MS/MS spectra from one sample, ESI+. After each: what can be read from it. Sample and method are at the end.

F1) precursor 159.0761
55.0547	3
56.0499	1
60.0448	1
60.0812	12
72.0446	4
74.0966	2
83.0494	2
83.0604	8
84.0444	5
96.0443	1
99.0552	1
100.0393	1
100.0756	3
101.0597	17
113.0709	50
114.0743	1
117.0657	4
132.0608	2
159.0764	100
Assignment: Main product ions: 113.0709 C5H9N2O+, 101.0597 C5H9O2+. The ion is C6H11N2O3+. Likely class: Carboxylic acids and derivatives. RT = 0.3 min

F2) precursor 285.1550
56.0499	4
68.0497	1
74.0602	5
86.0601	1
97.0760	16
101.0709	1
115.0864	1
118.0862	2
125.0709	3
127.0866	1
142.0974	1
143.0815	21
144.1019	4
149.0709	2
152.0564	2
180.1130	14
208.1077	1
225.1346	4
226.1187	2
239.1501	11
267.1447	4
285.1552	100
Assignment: Fragments: 239.1501 C11H19N4O2+, 180.1130 C9H14N3O+, 143.0815 C6H11N2O2+, 97.0760 C5H9N2+. The ion is C12H21N4O4+. Likely class: Carboxylic acids and derivatives. RT = 0.3 min

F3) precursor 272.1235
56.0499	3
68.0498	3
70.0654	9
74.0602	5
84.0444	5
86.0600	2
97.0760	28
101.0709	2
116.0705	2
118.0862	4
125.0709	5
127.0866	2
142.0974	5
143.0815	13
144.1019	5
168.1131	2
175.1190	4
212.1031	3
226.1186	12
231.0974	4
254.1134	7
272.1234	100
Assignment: C11H18N3O5+; most likely C11H17N3O5 as [M+H]+. No structure assigned. Likely class: Carboxylic acids and derivatives. RT = 0.3 min.
Structure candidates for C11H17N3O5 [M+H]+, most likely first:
  CC1=NC(C(=O)NC(CCC(=O)O)C(=O)O)CCN1 (in silico): 0.12
  other: 0.88

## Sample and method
Source given for the study: environmental samples
Acquired on: Q Exactive
Preparation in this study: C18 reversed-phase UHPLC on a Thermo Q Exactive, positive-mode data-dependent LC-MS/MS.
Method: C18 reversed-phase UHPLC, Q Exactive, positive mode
Study: EMP 500 Metabolomics
